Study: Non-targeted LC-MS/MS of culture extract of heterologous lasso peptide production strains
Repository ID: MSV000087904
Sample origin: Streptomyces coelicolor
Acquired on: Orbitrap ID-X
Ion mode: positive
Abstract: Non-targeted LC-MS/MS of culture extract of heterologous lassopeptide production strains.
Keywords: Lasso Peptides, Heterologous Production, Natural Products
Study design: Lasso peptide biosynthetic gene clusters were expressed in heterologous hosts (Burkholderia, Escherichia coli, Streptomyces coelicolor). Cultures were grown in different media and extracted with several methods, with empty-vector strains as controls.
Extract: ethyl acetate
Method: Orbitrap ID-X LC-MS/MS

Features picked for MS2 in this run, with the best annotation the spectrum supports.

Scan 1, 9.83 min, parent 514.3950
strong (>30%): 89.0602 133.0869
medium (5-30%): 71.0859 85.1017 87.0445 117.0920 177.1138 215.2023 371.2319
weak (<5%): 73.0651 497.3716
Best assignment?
Likely formula C25H52O9 ([M+NH4]+, ion C25H56NO9+). Class: Organooxygen compounds. Estimated probability 0.94.
Possible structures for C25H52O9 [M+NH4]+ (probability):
- CCCCCCCCCOCCOCCOCCOCCOCCOCCOCCOCCO (0.46)
- CC(C)CCCCCCOCCOCCOCCOCCOCCOCCOCCOCCO (in silico) (0.03)
- not listed (0.51)
Assigned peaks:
- 71.0859 C5H11+
- 73.0651 C4H9O+
- 85.1017 C6H13+
- 87.0445 C4H7O2+
- 89.0602 C4H9O2+

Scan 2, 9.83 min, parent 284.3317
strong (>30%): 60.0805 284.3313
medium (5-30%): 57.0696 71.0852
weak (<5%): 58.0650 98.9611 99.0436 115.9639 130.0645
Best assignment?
Ion formula C19H42N+; adduct and structure open. Class: Organonitrogen compounds. Estimated probability 1.00.
Assigned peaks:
- 57.0696 C4H9+
- 58.0650 C3H8N+
- 60.0805 C3H10N+
- 71.0852 C5H11+
- 284.3313 C19H42N+ (precursor)

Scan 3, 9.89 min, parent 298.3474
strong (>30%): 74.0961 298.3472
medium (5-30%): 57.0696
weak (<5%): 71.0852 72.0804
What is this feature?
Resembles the [M]+ spectrum of cetrimonium (CCCCCCCCCCCCCCCC[N+](C)(C)C, m/z 284.3312); the precursor differs by +CH2. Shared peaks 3, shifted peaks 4. Ion formula C20H44N+. Reads as one more CH2 (methylated form or homolog). Treat the relationship as a lead only.
Assigned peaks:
- 57.0696 C4H9+
- 71.0852 C5H11+
- 72.0804 C4H10N+
- 74.0961 C4H12N+
- 298.3472 C20H44N+ (precursor)

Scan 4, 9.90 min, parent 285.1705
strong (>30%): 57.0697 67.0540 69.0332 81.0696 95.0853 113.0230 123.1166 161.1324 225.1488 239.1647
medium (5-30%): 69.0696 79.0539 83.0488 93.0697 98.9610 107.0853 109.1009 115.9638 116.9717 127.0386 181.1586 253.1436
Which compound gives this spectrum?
Ion formula C15H25O5+; adduct and structure open. Estimated probability 0.99.
Assigned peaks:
- 57.0697 C4H9+
- 67.0540 C5H7+
- 69.0332 C4H5O+
- 69.0696 C5H9+
- 79.0539 C6H7+
- 81.0696 C6H9+
- 83.0488 C5H7O+
- 93.0697 C7H9+ (C8H16O5 lost)
- 95.0853 C7H11+ (C8H14O5 lost)
- 107.0853 C8H11+ (C7H14O5 lost)
- 109.1009 C8H13+ (C7H12O5 lost)
- 113.0230 C5H5O3+ (C10H20O2 lost)
- 123.1166 C9H15+ (C6H10O5 lost)
- 127.0386 C6H7O3+ (C9H18O2 lost)
- 161.1324 C12H17+ (C3H8O5 lost)
- 181.1586 C12H21O+ (C3H4O4 lost)
- 225.1488 C13H21O3+ (C2H4O2 lost)
- 239.1647 C14H23O3+ (CH2O2 lost)
- 253.1436 C14H21O4+ (CH4O lost)

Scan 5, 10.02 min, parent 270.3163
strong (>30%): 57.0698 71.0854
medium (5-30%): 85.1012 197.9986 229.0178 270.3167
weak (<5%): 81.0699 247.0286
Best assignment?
Ion formula C18H40N+; adduct and structure open. Estimated probability 1.00.
Assigned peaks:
- 57.0698 C4H9+
- 71.0854 C5H11+ (C13H29N lost)
- 85.1012 C6H13+ (C12H27N lost)
- 270.3167 C18H40N+ (precursor)

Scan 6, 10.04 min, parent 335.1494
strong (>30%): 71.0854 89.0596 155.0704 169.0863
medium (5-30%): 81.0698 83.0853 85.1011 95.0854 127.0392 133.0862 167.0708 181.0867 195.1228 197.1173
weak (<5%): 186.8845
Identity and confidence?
Tentative composition C18H23O6+. Estimated probability 0.81.
Assigned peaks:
- 71.0854 C5H11+
- 81.0698 C6H9+
- 83.0853 C6H11+
- 85.1011 C6H13+
- 89.0596 C4H9O2+
- 95.0854 C7H11+
- 127.0392 C6H7O3+
- 133.0862 C6H13O3+
- 155.0704 C8H11O3+ (C10H12O3 lost)
- 167.0708 C9H11O3+ (C9H12O3 lost)
- 169.0863 C9H13O3+ (C9H10O3 lost)
- 181.0867 C10H13O3+ (C8H10O3 lost)
- 197.1173 C11H17O3+ (C7H6O3 lost)

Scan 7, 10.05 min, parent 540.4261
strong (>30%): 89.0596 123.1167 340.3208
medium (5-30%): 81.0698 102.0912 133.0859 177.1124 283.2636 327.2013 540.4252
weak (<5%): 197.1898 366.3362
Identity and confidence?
Likely formula C31H57NO6 ([M+H]+, ion C31H58NO6+). Estimated probability 0.92.
Possible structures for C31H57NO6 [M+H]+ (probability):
- CCCCCCCCCCCCCCCC(=O)OCCN1C(C)(C)CC(OC(=O)CCC(=O)O)CC1(C)C (in silico) (0.23)
- not listed (0.77)
Assigned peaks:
- 81.0698 C6H9+
- 102.0912 C5H12NO+
- 123.1167 C9H15+
- 197.1898 C13H25O+
- 283.2636 C18H35O2+
- 340.3208 C21H42NO2+
- 366.3362 C23H44NO2+ (C8H14O4 lost)
- 540.4252 C31H58NO6+ (precursor)

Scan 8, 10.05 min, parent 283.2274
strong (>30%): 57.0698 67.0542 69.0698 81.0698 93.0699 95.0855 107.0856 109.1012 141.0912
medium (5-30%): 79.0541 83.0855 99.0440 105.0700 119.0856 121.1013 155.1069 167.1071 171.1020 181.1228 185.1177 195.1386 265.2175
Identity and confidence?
Level 3: related to FA 18:2, with +O -CH2 (+1.9793 Da). 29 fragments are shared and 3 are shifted. Formula C17H30O3, [M+H]+. Treat the relationship as a lead only.
Assigned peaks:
- 57.0698 C4H9+
- 67.0542 C5H7+
- 69.0698 C5H9+
- 79.0541 C6H7+
- 81.0698 C6H9+
- 83.0855 C6H11+
- 93.0699 C7H9+ (C10H22O3 lost)
- 95.0855 C7H11+ (C10H20O3 lost)
- 99.0440 C5H7O2+ (C12H24O lost)
- 105.0700 C8H9+ (C9H22O3 lost)
- 107.0856 C8H11+ (C9H20O3 lost)
- 109.1012 C8H13+ (C9H18O3 lost)
- 119.0856 C9H11+ (C8H20O3 lost)
- 121.1013 C9H13+ (C8H18O3 lost)

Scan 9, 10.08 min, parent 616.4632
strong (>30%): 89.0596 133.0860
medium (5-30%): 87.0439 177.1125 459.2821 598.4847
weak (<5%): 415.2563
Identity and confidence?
Likely formula C30H62O11 ([M+NH4]+, ion C30H66NO11+). Estimated probability 0.95.
Possible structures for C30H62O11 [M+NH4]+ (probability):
- CCCCCCCCCCOCCOCCOCCOCCOCCOCCOCCOCCOCCOCCO (0.60)
- not listed (0.40)
Assigned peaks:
- 87.0439 C4H7O2+
- 89.0596 C4H9O2+
- 133.0860 C6H13O3+
- 177.1125 C8H17O4+

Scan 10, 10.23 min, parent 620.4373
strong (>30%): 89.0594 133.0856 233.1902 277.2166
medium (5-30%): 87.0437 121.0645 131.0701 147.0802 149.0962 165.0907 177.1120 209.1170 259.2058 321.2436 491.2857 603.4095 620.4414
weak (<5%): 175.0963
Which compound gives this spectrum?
Level 3: related to the [M+NH4]+ ion of Nonoxynol-9, CCCCCCCCCc1ccc(OCCOCCOCCOCCOCCOCCOCCOCCOCCO)cc1, with -CH2 (-14.0157 Da). 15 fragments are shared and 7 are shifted. So [M+NH4]+ of C32H58O10. Likely change: one CH2 fewer (demethylated form or lower homolog). The link is tentative.
Assigned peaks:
- 87.0437 C4H7O2+
- 89.0594 C4H9O2+
- 121.0645 C8H9O+
- 131.0701 C6H11O3+
- 133.0856 C6H13O3+
- 147.0802 C10H11O+
- 149.0962 C10H13O+
- 165.0907 C10H13O2+
- 175.0963 C8H15O4+
- 177.1120 C8H17O4+
- 209.1170 C12H17O3+
- 233.1902 C16H25O+
- 259.2058 C18H27O+
- 277.2166 C18H29O2+
- 491.2857 C24H43O10+ (C8H19N lost)
- 603.4095 C32H59O10+ (NH3 lost)
- 620.4414 C32H62NO10+ (precursor)

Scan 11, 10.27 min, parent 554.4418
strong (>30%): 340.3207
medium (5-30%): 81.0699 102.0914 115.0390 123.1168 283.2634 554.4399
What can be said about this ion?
Ion formula C32H60NO6+; adduct and structure open. Estimated probability 0.96.
Assigned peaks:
- 81.0699 C6H9+
- 102.0914 C5H12NO+
- 115.0390 C5H7O3+
- 123.1168 C9H15+
- 283.2634 C18H35O2+
- 340.3207 C21H42NO2+
- 554.4399 C32H60NO6+ (precursor)

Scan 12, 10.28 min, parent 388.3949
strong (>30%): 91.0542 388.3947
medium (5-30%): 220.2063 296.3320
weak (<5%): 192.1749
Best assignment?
Ion formula C27H50N+; adduct and structure open. Estimated probability 1.00.
Assigned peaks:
- 91.0542 C7H7+
- 192.1749 C13H22N+ (C14H28 lost)
- 220.2063 C15H26N+ (C12H24 lost)
- 296.3320 C20H42N+ (C7H8 lost)
- 388.3947 C27H50N+ (precursor)

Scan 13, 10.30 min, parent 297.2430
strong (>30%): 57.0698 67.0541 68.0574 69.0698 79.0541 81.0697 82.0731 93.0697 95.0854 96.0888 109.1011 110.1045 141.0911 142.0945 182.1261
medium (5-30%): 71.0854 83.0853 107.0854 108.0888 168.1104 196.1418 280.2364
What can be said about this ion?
Ion formula C18H33O3+; adduct and structure open. Estimated probability 0.99.
Assigned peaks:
- 57.0698 C4H9+
- 67.0541 C5H7+
- 69.0698 C5H9+
- 71.0854 C5H11+
- 79.0541 C6H7+
- 81.0697 C6H9+
- 83.0853 C6H11+
- 93.0697 C7H9+
- 95.0854 C7H11+
- 107.0854 C8H11+ (C10H22O3 lost)
- 109.1011 C8H13+ (C10H20O3 lost)
- 141.0911 C8H13O2+ (C10H20O lost)

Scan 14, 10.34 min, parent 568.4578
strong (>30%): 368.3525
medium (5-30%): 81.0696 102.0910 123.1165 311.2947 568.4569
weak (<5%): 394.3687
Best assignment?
Ion formula C33H62NO6+; adduct and structure open. Class: Fatty Acyls. Estimated probability 0.99.
Assigned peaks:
- 81.0696 C6H9+
- 102.0910 C5H12NO+
- 123.1165 C9H15+
- 311.2947 C20H39O2+
- 368.3525 C23H46NO2+
- 394.3687 C25H48NO2+ (C8H14O4 lost)
- 568.4569 C33H62NO6+ (precursor)

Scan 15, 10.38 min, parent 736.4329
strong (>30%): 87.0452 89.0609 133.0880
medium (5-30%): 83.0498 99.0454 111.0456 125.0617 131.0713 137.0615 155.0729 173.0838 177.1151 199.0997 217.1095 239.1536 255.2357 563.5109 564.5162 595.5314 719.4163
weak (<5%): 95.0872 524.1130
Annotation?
Unknown.

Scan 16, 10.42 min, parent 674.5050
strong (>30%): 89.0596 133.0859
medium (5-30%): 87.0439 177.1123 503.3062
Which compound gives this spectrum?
Likely formula C33H68O12 ([M+NH4]+, ion C33H72NO12+). Class: Organooxygen compounds. Estimated probability 0.95.
Possible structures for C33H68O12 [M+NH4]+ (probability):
- CCCCCCCCCCCOCCOCCOCCOCCOCCOCCOCCOCCOCCOCCOCCO (0.26)
- CCCCCCCCCC(C)OCCOCCOCCOCCOCCOCCOCCOCCOCCOCCOCCO (in silico) (0.04)
- not listed (0.70)
Assigned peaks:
- 87.0439 C4H7O2+
- 89.0596 C4H9O2+
- 133.0859 C6H13O3+
- 177.1123 C8H17O4+
- 503.3062 C22H47O12+ (C11H25N lost)

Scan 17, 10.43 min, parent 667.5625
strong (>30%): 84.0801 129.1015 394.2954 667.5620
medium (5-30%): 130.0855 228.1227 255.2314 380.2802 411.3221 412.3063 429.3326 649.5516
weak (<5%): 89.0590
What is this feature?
Likely formula C39H74N2O6 ([M+H]+, ion C39H75N2O6+). Estimated probability 0.91.
Assigned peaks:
- 84.0801 C5H10N+
- 129.1015 C6H13N2O+
- 130.0855 C6H12NO2+
- 228.1227 C11H18NO4+
- 255.2314 C16H31O2+
- 380.2802 C22H38NO4+
- 394.2954 C23H40NO4+
- 411.3221 C23H43N2O4+
- 412.3063 C23H42NO5+
- 429.3326 C23H45N2O5+
- 649.5516 C39H73N2O5+ (H2O lost)
- 667.5620 C39H75N2O6+ (precursor)

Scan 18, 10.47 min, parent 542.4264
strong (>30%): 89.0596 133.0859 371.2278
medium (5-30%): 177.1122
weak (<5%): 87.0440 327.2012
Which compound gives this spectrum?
Likely formula C27H56O9 ([M+NH4]+, ion C27H60NO9+). Class: Organooxygen compounds. Estimated probability 0.99.
Possible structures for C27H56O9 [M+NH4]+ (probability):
- CCCCCCCCCCCOCCOCCOCCOCCOCCOCCOCCOCCO (0.18)
- CCCCCCCCCC(C)OCCOCCOCCOCCOCCOCCOCCOCCO (in silico) (0.10)
- CCCCCCCCC(CC)OCCOCCOCCOCCOCCOCCOCCOCCO (in silico) (0.04)
- not listed (0.68)
Assigned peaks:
- 87.0440 C4H7O2+
- 89.0596 C4H9O2+
- 133.0859 C6H13O3+
- 177.1122 C8H17O4+
- 327.2012 C14H31O8+
- 371.2278 C16H35O9+ (C11H25N lost)

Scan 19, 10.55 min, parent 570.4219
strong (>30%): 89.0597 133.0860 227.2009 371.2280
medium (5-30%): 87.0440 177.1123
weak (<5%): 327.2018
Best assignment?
Likely formula C28H56O10 ([M+NH4]+, ion C28H60NO10+). Estimated probability 0.96.
Assigned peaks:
- 87.0440 C4H7O2+
- 89.0597 C4H9O2+
- 133.0860 C6H13O3+
- 177.1123 C8H17O4+
- 227.2009 C14H27O2+
- 327.2018 C14H31O8+
- 371.2280 C16H35O9+ (C12H25NO lost)

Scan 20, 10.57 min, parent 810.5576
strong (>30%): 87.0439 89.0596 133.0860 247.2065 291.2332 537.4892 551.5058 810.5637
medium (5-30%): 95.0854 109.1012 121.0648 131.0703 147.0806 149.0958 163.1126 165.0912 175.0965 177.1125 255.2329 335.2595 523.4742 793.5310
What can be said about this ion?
Ion formula C41H80NO14+; adduct and structure open. Estimated probability 0.94.
Assigned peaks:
- 87.0439 C4H7O2+
- 89.0596 C4H9O2+
- 95.0854 C7H11+
- 109.1012 C8H13+
- 121.0648 C8H9O+
- 131.0703 C6H11O3+
- 133.0860 C6H13O3+
- 147.0806 C10H11O+
- 149.0958 C10H13O+
- 163.1126 C11H15O+
- 165.0912 C10H13O2+
- 175.0965 C8H15O4+
- 177.1125 C8H17O4+
- 335.2595 C24H33N+•
- 537.4892 C34H65O4+
- 551.5058 C38H65NO+•
- 793.5310 C41H77O14+ (NH3 lost)
- 810.5637 C41H80NO14+ (precursor)
